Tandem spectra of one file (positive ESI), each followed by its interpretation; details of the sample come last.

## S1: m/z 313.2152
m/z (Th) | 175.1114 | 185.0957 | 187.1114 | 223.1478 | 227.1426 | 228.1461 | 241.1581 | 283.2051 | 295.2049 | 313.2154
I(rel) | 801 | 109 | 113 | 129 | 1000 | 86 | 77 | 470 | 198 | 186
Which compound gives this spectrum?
The ion is C21H29O2+. RT = 385 s.
Peaks:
- m/z 175.1114 C12H15O+ (loss of C9H14O)
- m/z 185.0957 C13H13O+ (loss of C8H16O)
- m/z 187.1114 C13H15O+ (loss of C8H14O)
- m/z 223.1478 C17H19+ (loss of C4H10O2)
- m/z 227.1426 C16H19O+ (loss of C5H10O)
- m/z 241.1581 C17H21O+ (loss of C4H8O)
- m/z 283.2051 C20H27O+ (loss of CH2O)
- m/z 295.2049 C21H27O+ (loss of H2O)
- m/z 313.2154 C21H29O2+ precursor

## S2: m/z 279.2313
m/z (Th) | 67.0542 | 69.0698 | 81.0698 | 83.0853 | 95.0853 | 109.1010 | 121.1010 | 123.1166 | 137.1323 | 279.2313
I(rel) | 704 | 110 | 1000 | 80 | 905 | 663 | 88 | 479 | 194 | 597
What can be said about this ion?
The ion is C18H31O2+. RT = 379 s.
Peaks:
- m/z 67.0542 C5H7+
- m/z 69.0698 C5H9+
- m/z 81.0698 C6H9+ (loss of C12H22O2)
- m/z 83.0853 C6H11+ (loss of C12H20O2)
- m/z 95.0853 C7H11+ (loss of C11H20O2)
- m/z 109.1010 C8H13+ (loss of C10H18O2)
- m/z 121.1010 C9H13+ (loss of C9H18O2)
- m/z 123.1166 C9H15+ (loss of C9H16O2)
- m/z 137.1323 C10H17+ (loss of C8H14O2)
- m/z 279.2313 C18H31O2+ precursor

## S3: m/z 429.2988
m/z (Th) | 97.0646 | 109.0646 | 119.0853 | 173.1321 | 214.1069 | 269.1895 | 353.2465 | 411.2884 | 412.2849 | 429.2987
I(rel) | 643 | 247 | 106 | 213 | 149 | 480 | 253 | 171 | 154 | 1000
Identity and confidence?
The ion is C27H41O4+. RT = 377 s.
Peaks:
- m/z 97.0646 C6H9O+
- m/z 109.0646 C7H9O+
- m/z 119.0853 C9H11+
- m/z 173.1321 C13H17+
- m/z 269.1895 C19H25O+ (loss of C8H16O3)
- m/z 353.2465 C24H33O2+ (loss of C3H8O2)
- m/z 411.2884 C27H39O3+ (loss of H2O)
- m/z 429.2987 C27H41O4+ precursor

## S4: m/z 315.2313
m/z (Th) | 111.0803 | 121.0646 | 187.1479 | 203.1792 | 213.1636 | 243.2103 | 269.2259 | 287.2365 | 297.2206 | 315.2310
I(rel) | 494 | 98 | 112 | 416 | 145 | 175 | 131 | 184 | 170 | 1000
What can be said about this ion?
The ion is C21H31O2+. RT = 407 s.
Peaks:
- m/z 111.0803 C7H11O+
- m/z 121.0646 C8H9O+ (loss of C13H22O)
- m/z 187.1479 C14H19+ (loss of C7H12O2)
- m/z 203.1792 C15H23+ (loss of C6H8O2)
- m/z 213.1636 C16H21+ (loss of C5H10O2)
- m/z 243.2103 C18H27+ (loss of C3H4O2)
- m/z 269.2259 C20H29+ (loss of CH2O2)
- m/z 287.2365 C20H31O+ (loss of CO)
- m/z 297.2206 C21H29O+ (loss of H2O)
- m/z 315.2310 C21H31O2+ precursor

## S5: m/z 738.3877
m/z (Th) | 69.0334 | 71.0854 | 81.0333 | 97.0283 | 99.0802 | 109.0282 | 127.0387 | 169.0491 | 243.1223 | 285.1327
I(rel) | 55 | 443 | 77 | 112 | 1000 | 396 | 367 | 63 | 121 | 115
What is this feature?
C34H60NO16+; most likely C34H56O16 as [M+NH4]+. No structure assigned. RT = 413 s.
Peaks:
- m/z 69.0334 C4H5O+
- m/z 71.0854 C5H11+
- m/z 81.0333 C5H5O+
- m/z 97.0283 C5H5O2+
- m/z 99.0802 C6H11O+
- m/z 109.0282 C6H5O2+
- m/z 127.0387 C6H7O3+
- m/z 169.0491 C8H9O4+
- m/z 243.1223 C12H19O5+
- m/z 285.1327 C14H21O6+

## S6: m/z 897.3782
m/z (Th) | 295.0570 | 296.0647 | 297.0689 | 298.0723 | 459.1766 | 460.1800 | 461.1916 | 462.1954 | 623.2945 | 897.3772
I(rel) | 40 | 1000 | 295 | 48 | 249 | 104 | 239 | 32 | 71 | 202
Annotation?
Not annotated. RT = 420 s

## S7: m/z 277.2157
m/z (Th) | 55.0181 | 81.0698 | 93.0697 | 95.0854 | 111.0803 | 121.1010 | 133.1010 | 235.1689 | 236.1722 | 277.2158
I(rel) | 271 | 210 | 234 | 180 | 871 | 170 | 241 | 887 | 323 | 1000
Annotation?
The ion is C18H29O2+. RT = 397 s.
Peaks:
- m/z 55.0181 C3H3O+
- m/z 81.0698 C6H9+ (loss of C12H20O2)
- m/z 93.0697 C7H9+ (loss of C11H20O2)
- m/z 95.0854 C7H11+ (loss of C11H18O2)
- m/z 111.0803 C7H11O+ (loss of C11H18O)
- m/z 121.1010 C9H13+ (loss of C9H16O2)
- m/z 133.1010 C10H13+ (loss of C8H16O2)
- m/z 235.1689 C15H23O2+ (loss of C3H6)
- m/z 277.2158 C18H29O2+ precursor

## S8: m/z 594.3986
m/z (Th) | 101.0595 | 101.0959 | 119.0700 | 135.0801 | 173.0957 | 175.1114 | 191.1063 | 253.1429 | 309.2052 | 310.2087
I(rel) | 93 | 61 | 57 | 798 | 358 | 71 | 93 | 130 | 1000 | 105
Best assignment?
C33H56NO8+; most likely C33H52O8 as [M+NH4]+. No structure assigned. Class: Benzene and substituted derivatives. RT = 427 s.
Peaks:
- m/z 101.0595 C5H9O2+
- m/z 101.0959 C6H13O+
- m/z 119.0700 C5H11O3+
- m/z 135.0801 C9H11O+
- m/z 173.0957 C12H13O+
- m/z 175.1114 C12H15O+
- m/z 191.1063 C12H15O2+
- m/z 253.1429 C14H21O4+
- m/z 309.2052 C18H29O4+
Possible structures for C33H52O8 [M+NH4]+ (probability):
- CCCCOCCOCC(O)COc1ccc(C(C)(C)c2ccc(OCC(O)COCCOCCCC)cc2)cc1 (in silico), p=0.21
- other, p=0.79

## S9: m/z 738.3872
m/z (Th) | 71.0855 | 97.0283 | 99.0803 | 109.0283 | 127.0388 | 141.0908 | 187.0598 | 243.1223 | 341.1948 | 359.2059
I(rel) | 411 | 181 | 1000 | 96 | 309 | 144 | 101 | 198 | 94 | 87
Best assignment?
C34H60NO16+; most likely C34H56O16 as [M+NH4]+. No structure assigned. RT = 393 s.
Peaks:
- m/z 71.0855 C5H11+
- m/z 97.0283 C5H5O2+
- m/z 99.0803 C6H11O+
- m/z 109.0283 C6H5O2+
- m/z 127.0388 C6H7O3+
- m/z 141.0908 C8H13O2+
- m/z 187.0598 C8H11O5+
- m/z 243.1223 C12H19O5+
- m/z 341.1948 C18H29O6+
- m/z 359.2059 C18H31O7+

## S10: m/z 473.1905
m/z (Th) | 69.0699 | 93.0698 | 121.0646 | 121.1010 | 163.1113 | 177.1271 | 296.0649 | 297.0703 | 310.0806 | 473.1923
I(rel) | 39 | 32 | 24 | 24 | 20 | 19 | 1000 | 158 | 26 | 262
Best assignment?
No annotation. RT = 396 s

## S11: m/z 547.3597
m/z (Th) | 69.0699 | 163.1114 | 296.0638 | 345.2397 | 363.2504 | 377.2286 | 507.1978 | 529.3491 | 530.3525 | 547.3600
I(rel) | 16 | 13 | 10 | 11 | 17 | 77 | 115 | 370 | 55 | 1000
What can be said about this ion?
C30H52NaO7+; most likely C30H52O7 as [M+Na]+. No structure assigned. RT = 376 s.
Peaks:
- m/z 69.0699 C5H9+
- m/z 363.2504 C20H36NaO4+ (loss of C10H16O3)
- m/z 377.2286 C20H34NaO5+ (loss of C10H18O2)
- m/z 529.3491 C30H50NaO6+ (loss of H2O)
- m/z 547.3600 C30H52NaO7+ precursor

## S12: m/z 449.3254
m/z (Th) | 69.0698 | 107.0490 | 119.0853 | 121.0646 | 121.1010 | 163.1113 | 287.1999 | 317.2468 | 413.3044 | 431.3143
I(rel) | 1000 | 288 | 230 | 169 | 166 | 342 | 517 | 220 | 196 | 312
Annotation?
The ion is C27H45O5+. RT = 413 s.
Peaks:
- m/z 69.0698 C5H9+
- m/z 107.0490 C7H7O+
- m/z 119.0853 C9H11+
- m/z 121.0646 C8H9O+
- m/z 121.1010 C9H13+
- m/z 163.1113 C11H15O+
- m/z 287.1999 C19H27O2+ (loss of C8H18O3)
- m/z 317.2468 C21H33O2+ (loss of C6H12O3)
- m/z 413.3044 C27H41O3+ (loss of 2 H2O)
- m/z 431.3143 C27H43O4+ (loss of H2O)

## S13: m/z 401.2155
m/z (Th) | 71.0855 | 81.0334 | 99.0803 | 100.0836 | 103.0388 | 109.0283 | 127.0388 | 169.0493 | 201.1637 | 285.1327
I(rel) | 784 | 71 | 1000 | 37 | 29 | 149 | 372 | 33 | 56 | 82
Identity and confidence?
C20H33O8+; most likely C20H32O8 as [M+H]+. No structure assigned. RT = 415 s.
Peaks:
- m/z 71.0855 C5H11+
- m/z 81.0334 C5H5O+
- m/z 99.0803 C6H11O+
- m/z 109.0283 C6H5O2+
- m/z 127.0388 C6H7O3+
- m/z 201.1637 C15H21+
- m/z 285.1327 C14H21O6+ (loss of C6H12O2)

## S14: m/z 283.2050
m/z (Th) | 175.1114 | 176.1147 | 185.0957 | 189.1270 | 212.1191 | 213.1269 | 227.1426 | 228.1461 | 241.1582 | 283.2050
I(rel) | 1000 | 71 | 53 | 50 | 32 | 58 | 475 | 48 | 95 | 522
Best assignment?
The ion is C20H27O+. RT = 377 s.
Peaks:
- m/z 175.1114 C12H15O+ (loss of C8H12)
- m/z 185.0957 C13H13O+ (loss of C7H14)
- m/z 189.1270 C13H17O+ (loss of C7H10)
- m/z 213.1269 C15H17O+ (loss of C5H10)
- m/z 227.1426 C16H19O+ (loss of C4H8)
- m/z 241.1582 C17H21O+ (loss of C3H6)
- m/z 283.2050 C20H27O+ precursor

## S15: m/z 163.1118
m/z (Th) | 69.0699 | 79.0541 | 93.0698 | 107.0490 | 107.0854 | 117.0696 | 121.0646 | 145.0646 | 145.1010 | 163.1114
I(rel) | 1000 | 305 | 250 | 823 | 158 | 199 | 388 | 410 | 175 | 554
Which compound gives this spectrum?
The ion is C11H15O+. RT = 378 s.
Peaks:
- m/z 69.0699 C5H9+ (loss of C6H6O)
- m/z 79.0541 C6H7+ (loss of C5H8O)
- m/z 93.0698 C7H9+ (loss of C4H6O)
- m/z 107.0490 C7H7O+ (loss of C4H8)
- m/z 107.0854 C8H11+ (loss of C3H4O)
- m/z 117.0696 C9H9+ (loss of C2H6O)
- m/z 121.0646 C8H9O+ (loss of C3H6)
- m/z 145.1010 C11H13+ (loss of H2O)
- m/z 163.1114 C11H15O+ precursor

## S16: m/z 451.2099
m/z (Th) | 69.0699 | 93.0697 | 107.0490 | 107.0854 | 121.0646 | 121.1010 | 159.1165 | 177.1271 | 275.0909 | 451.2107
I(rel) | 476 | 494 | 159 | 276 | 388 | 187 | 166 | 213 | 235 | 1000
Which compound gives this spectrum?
The ion is C27H31O6+. RT = 390 s.
Peaks:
- m/z 69.0699 C5H9+
- m/z 93.0697 C7H9+
- m/z 107.0490 C7H7O+
- m/z 107.0854 C8H11+
- m/z 121.0646 C8H9O+
- m/z 121.1010 C9H13+
- m/z 159.1165 C12H15+
- m/z 177.1271 C12H17O+
- m/z 275.0909 C15H15O5+ (loss of C12H16O)
- m/z 451.2107 C27H31O6+ precursor

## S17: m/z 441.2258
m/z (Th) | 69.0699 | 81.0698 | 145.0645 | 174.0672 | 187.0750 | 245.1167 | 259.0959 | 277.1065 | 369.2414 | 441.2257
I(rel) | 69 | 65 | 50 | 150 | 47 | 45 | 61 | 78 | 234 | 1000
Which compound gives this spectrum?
Ion formula probably C26H33O6+. RT = 377 s.
Peaks:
- m/z 69.0699 C5H9+
- m/z 81.0698 C6H9+
- m/z 145.0645 C10H9O+
- m/z 174.0672 C11H10O2+•
- m/z 187.0750 C12H11O2+
- m/z 245.1167 C15H17O3+ (loss of C11H16O3)
- m/z 259.0959 C15H15O4+ (loss of C11H18O2)
- m/z 277.1065 C15H17O5+ (loss of C11H16O)
- m/z 369.2414 C24H33O3+ (loss of C2O3)
- m/z 441.2257 C26H33O6+ precursor

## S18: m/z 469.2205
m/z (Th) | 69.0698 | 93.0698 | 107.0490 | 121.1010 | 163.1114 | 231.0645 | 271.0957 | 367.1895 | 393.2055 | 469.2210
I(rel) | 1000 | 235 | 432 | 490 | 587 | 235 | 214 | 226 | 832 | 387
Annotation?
The ion is C27H33O7+. RT = 379 s.
Peaks:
- m/z 69.0698 C5H9+
- m/z 93.0698 C7H9+
- m/z 107.0490 C7H7O+
- m/z 121.1010 C9H13+
- m/z 163.1114 C11H15O+
- m/z 231.0645 C13H11O4+
- m/z 271.0957 C16H15O4+ (loss of C11H18O3)
- m/z 367.1895 C23H27O4+ (loss of C4H6O3)
- m/z 393.2055 C25H29O4+ (loss of C2H4O3)
- m/z 469.2210 C27H33O7+ precursor

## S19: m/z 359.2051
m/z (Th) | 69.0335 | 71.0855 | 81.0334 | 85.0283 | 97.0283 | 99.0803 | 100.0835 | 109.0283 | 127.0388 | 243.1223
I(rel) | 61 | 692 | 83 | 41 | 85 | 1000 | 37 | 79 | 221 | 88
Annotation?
The ion is C18H31O7+. RT = 392 s.
Peaks:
- m/z 69.0335 C4H5O+
- m/z 71.0855 C5H11+
- m/z 81.0334 C5H5O+
- m/z 85.0283 C4H5O2+
- m/z 97.0283 C5H5O2+
- m/z 99.0803 C6H11O+
- m/z 109.0283 C6H5O2+
- m/z 127.0388 C6H7O3+
- m/z 243.1223 C12H19O5+ (loss of C6H12O2)

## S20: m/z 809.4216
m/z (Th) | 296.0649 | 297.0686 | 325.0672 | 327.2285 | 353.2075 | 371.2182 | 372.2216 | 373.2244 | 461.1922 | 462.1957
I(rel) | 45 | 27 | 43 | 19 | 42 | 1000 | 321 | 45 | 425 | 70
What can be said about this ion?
Unassigned. RT = 376 s

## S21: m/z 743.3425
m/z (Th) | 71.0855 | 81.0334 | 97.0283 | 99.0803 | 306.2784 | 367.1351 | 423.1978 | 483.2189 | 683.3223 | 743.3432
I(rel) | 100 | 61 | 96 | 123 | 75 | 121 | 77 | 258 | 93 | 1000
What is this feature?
C34H56NaO16+; most likely C34H56O16 as [M+Na]+. No structure assigned. Class: Saccharolipids. RT = 417 s.
Peaks:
- m/z 71.0855 C5H11+
- m/z 81.0334 C5H5O+
- m/z 97.0283 C5H5O2+
- m/z 99.0803 C6H11O+
- m/z 367.1351 C16H24NaO8+
- m/z 423.1978 C20H32NaO8+
- m/z 483.2189 C22H36NaO10+
- m/z 683.3223 C32H52NaO14+ (loss of C2H4O2)
- m/z 743.3432 C34H56NaO16+ precursor

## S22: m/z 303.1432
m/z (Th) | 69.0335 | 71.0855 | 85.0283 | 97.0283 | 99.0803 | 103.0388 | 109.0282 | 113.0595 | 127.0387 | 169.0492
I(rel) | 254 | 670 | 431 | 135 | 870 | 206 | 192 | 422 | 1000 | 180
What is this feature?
The ion is C14H23O7+. RT = 401 s.
Peaks:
- m/z 69.0335 C4H5O+
- m/z 71.0855 C5H11+
- m/z 85.0283 C4H5O2+
- m/z 97.0283 C5H5O2+
- m/z 99.0803 C6H11O+
- m/z 103.0388 C4H7O3+
- m/z 109.0282 C6H5O2+ (loss of C8H18O5)
- m/z 113.0595 C6H9O2+ (loss of C8H14O5)
- m/z 127.0387 C6H7O3+ (loss of C8H16O4)
- m/z 169.0492 C8H9O4+ (loss of C6H14O3)

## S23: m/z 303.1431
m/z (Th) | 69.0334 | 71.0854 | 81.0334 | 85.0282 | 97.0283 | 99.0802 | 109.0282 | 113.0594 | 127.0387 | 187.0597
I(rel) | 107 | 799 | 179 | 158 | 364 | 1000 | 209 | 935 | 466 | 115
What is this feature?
The ion is C14H23O7+. RT = 433 s.
Peaks:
- m/z 69.0334 C4H5O+
- m/z 71.0854 C5H11+
- m/z 81.0334 C5H5O+
- m/z 85.0282 C4H5O2+
- m/z 97.0283 C5H5O2+
- m/z 99.0802 C6H11O+
- m/z 109.0282 C6H5O2+ (loss of C8H18O5)
- m/z 113.0594 C6H9O2+ (loss of C8H14O5)
- m/z 127.0387 C6H7O3+ (loss of C8H16O4)
- m/z 187.0597 C8H11O5+ (loss of C6H12O2)

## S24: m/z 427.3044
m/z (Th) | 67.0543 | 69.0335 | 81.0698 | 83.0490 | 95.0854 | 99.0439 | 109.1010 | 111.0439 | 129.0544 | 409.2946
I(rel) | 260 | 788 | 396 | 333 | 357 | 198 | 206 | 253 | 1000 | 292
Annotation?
C24H43O6+; most likely C24H42O6 as [M+H]+. No structure assigned. Class: Fatty Acyls. RT = 405 s.
Peaks:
- m/z 67.0543 C5H7+
- m/z 69.0335 C4H5O+
- m/z 81.0698 C6H9+
- m/z 83.0490 C5H7O+
- m/z 95.0854 C7H11+
- m/z 99.0439 C5H7O2+
- m/z 109.1010 C8H13+
- m/z 111.0439 C6H7O2+
- m/z 129.0544 C6H9O3+
- m/z 409.2946 C24H41O5+ (loss of H2O)
Possible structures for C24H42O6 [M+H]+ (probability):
- CCCCCC=CCC=CCCCCCCCC(=O)OCC(O)C1OCC(O)C1O, p=0.20
- CCCCCC=CCC=CCCCCCCCC(=O)OC(CO)C1OCC(O)C1O, p=0.04
- CCCCCCC(O)CC=CCCCCCCCC(=O)OC1COC2C(O)COC12, p=0.04
- other, p=0.72

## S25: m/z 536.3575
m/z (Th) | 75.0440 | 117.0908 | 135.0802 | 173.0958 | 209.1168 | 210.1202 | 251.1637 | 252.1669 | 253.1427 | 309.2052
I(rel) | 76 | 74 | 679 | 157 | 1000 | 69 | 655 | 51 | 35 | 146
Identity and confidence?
C30H50NO7+; most likely C30H46O7 as [M+NH4]+. No structure assigned. RT = 409 s.
Peaks:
- m/z 75.0440 C3H7O2+
- m/z 117.0908 C6H13O2+
- m/z 135.0802 C9H11O+
- m/z 173.0958 C12H13O+
- m/z 209.1168 C12H17O3+
- m/z 251.1637 C15H23O3+
- m/z 309.2052 C18H29O4+

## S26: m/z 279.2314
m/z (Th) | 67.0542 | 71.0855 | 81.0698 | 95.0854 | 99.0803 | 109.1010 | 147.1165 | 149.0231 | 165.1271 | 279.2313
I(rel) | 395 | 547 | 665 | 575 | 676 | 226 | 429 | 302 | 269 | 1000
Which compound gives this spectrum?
The ion is C18H31O2+. RT = 419 s.
Peaks:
- m/z 67.0542 C5H7+
- m/z 71.0855 C5H11+
- m/z 81.0698 C6H9+ (loss of C12H22O2)
- m/z 95.0854 C7H11+ (loss of C11H20O2)
- m/z 99.0803 C6H11O+ (loss of C12H20O)
- m/z 109.1010 C8H13+ (loss of C10H18O2)
- m/z 147.1165 C11H15+ (loss of C7H16O2)
- m/z 165.1271 C11H17O+ (loss of C7H14O)
- m/z 279.2313 C18H31O2+ precursor

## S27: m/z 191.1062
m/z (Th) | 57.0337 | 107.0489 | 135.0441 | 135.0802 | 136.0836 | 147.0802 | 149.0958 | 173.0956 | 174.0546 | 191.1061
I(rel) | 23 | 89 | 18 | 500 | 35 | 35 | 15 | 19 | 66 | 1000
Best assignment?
The ion is C12H15O2+. RT = 402 s.
Peaks:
- m/z 57.0337 C3H5O+ (loss of C9H10O)
- m/z 107.0489 C7H7O+ (loss of C5H8O)
- m/z 135.0802 C9H11O+ (loss of C3H4O)
- m/z 147.0802 C10H11O+ (loss of C2H4O)
- m/z 191.1061 C12H15O2+ precursor

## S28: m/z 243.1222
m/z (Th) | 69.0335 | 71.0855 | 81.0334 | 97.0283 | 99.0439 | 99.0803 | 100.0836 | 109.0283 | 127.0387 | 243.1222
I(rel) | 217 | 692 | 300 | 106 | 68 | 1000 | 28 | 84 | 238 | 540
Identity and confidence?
The ion is C12H19O5+. RT = 426 s.
Peaks:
- m/z 69.0335 C4H5O+ (loss of C8H14O4)
- m/z 71.0855 C5H11+ (loss of C7H8O5)
- m/z 81.0334 C5H5O+ (loss of C7H14O4)
- m/z 97.0283 C5H5O2+ (loss of C7H14O3)
- m/z 99.0439 C5H7O2+ (loss of C7H12O3)
- m/z 99.0803 C6H11O+ (loss of C6H8O4)
- m/z 109.0283 C6H5O2+ (loss of C6H14O3)
- m/z 127.0387 C6H7O3+ (loss of C6H12O2)
- m/z 243.1222 C12H19O5+ precursor

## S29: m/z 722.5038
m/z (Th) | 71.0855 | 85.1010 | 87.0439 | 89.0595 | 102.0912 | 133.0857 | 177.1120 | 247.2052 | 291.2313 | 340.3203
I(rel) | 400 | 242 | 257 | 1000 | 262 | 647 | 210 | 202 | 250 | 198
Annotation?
The ion is C37H72NO12+. RT = 419 s.
Peaks:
- m/z 71.0855 C5H11+
- m/z 85.1010 C6H13+
- m/z 87.0439 C4H7O2+
- m/z 89.0595 C4H9O2+
- m/z 133.0857 C6H13O3+
- m/z 177.1120 C8H17O4+
- m/z 247.2052 C17H27O+
- m/z 291.2313 C19H31O2+
- m/z 340.3203 C21H42NO2+

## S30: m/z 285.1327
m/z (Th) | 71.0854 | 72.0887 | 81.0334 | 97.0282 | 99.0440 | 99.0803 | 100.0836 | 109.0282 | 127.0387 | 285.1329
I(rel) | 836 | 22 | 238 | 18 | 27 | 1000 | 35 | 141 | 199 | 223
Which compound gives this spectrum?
Ion formula probably C14H21O6+. RT = 401 s.
Peaks:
- m/z 71.0854 C5H11+
- m/z 81.0334 C5H5O+
- m/z 99.0803 C6H11O+ (loss of C8H10O5)
- m/z 109.0282 C6H5O2+ (loss of C8H16O4)
- m/z 127.0387 C6H7O3+ (loss of C8H14O3)
- m/z 285.1329 C14H21O6+ precursor

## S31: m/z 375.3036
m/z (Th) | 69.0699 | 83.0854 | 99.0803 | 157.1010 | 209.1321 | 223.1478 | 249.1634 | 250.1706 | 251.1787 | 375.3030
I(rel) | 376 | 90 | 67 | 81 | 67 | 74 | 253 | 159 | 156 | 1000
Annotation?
The ion is C28H39+. RT = 424 s.
Peaks:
- m/z 69.0699 C5H9+
- m/z 83.0854 C6H11+
- m/z 157.1010 C12H13+
- m/z 209.1321 C16H17+ (loss of C12H22)
- m/z 223.1478 C17H19+ (loss of C11H20)
- m/z 249.1634 C19H21+ (loss of C9H18)
- m/z 250.1706 C19H22+•
- m/z 251.1787 C19H23+ (loss of C9H16)
- m/z 375.3030 C28H39+ precursor

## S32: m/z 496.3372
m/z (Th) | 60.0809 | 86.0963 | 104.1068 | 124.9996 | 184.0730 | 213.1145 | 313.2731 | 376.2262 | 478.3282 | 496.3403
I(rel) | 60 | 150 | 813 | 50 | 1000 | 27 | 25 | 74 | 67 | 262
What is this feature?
Lipid: LPC 16:0 (C24H50NO7P, [M+H]+). The spectrum gives chain length, not branching or attachment site. RT = 387 s.
Peaks:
- m/z 60.0809 C3H10N+
- m/z 86.0963 C5H12N+
- m/z 104.1068 C5H14NO+
- m/z 124.9996 C2H6O4P+
- m/z 184.0730 C5H15NO4P+
- m/z 478.3282 C24H49NO6P+ (loss of H2O)
- m/z 496.3403 C24H51NO7P+ precursor

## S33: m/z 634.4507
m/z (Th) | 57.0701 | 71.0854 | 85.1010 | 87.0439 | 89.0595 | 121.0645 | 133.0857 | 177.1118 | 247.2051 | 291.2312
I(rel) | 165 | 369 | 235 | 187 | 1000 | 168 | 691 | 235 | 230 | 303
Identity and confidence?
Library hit: Nonoxynol-9; C33H60O10; [M+NH4]+; CCCCCCCCCc1ccc(OCCOCCOCCOCCOCCOCCOCCOCCOCCO)cc1. Regioisomers cannot be ruled out by MS2. RT = 423 s.
Peaks:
- m/z 57.0701 C4H9+
- m/z 71.0854 C5H11+
- m/z 85.1010 C6H13+
- m/z 87.0439 C4H7O2+
- m/z 89.0595 C4H9O2+
- m/z 121.0645 C8H9O+
- m/z 133.0857 C6H13O3+
- m/z 177.1118 C8H17O4+
- m/z 247.2051 C17H27O+
- m/z 291.2312 C19H31O2+

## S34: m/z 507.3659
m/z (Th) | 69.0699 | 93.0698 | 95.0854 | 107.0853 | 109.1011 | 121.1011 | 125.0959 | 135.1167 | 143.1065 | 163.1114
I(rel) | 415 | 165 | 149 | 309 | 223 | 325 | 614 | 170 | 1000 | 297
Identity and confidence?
C30H51O6+; most likely C30H50O6 as [M+H]+. No structure assigned. RT = 395 s.
Peaks:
- m/z 69.0699 C5H9+
- m/z 93.0698 C7H9+
- m/z 95.0854 C7H11+
- m/z 107.0853 C8H11+
- m/z 109.1011 C8H13+
- m/z 121.1011 C9H13+
- m/z 125.0959 C8H13O+
- m/z 135.1167 C10H15+
- m/z 143.1065 C8H15O2+
- m/z 163.1114 C11H15O+

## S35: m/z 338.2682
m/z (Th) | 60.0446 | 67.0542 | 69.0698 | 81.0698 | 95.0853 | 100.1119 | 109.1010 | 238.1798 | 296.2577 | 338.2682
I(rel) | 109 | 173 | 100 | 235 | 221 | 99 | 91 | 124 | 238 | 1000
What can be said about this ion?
The ion is C20H36NO3+. RT = 422 s.
Peaks:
- m/z 60.0446 C2H6NO+
- m/z 67.0542 C5H7+
- m/z 69.0698 C5H9+
- m/z 81.0698 C6H9+
- m/z 95.0853 C7H11+
- m/z 100.1119 C6H14N+
- m/z 109.1010 C8H13+
- m/z 238.1798 C14H24NO2+ (loss of C6H12O)
- m/z 296.2577 C18H34NO2+ (loss of C2H2O)
- m/z 338.2682 C20H36NO3+ precursor

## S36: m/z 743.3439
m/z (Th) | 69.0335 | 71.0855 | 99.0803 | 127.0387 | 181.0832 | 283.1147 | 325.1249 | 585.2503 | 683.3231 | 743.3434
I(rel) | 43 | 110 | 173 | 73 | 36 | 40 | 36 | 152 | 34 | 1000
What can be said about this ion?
C34H56NaO16+; most likely C34H56O16 as [M+Na]+. No structure assigned. RT = 378 s.
Peaks:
- m/z 69.0335 C4H5O+
- m/z 71.0855 C5H11+
- m/z 99.0803 C6H11O+
- m/z 127.0387 C6H7O3+
- m/z 181.0832 C8H14NaO3+
- m/z 283.1147 C12H20NaO6+
- m/z 325.1249 C14H22NaO7+
- m/z 585.2503 C26H42NaO13+ (loss of C8H14O3)
- m/z 683.3231 C32H52NaO14+ (loss of C2H4O2)
- m/z 743.3434 C34H56NaO16+ precursor

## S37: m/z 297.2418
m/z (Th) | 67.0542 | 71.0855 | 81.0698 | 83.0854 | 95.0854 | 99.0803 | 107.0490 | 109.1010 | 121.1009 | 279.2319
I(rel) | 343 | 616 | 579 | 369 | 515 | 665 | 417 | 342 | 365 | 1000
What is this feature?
The ion is C18H33O3+. RT = 429 s.
Peaks:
- m/z 67.0542 C5H7+
- m/z 71.0855 C5H11+
- m/z 81.0698 C6H9+
- m/z 83.0854 C6H11+
- m/z 95.0854 C7H11+
- m/z 99.0803 C6H11O+ (loss of C12H22O2)
- m/z 107.0490 C7H7O+ (loss of C11H26O2)
- m/z 109.1010 C8H13+ (loss of C10H20O3)
- m/z 121.1009 C9H13+ (loss of C9H20O3)
- m/z 279.2319 C18H31O2+ (loss of H2O)

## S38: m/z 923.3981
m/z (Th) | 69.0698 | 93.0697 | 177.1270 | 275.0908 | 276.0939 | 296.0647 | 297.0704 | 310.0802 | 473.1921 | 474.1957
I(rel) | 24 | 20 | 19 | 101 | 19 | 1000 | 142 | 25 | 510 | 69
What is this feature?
Not annotated. RT = 395 s

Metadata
Species: Alternaria
MS platform: Q Exactive
Preparation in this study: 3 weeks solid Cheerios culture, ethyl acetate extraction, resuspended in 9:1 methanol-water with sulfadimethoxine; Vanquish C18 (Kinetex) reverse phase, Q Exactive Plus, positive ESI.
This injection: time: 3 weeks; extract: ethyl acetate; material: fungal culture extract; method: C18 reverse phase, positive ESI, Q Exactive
Title: Chemical and Genetic Fungal Diversity
Accession: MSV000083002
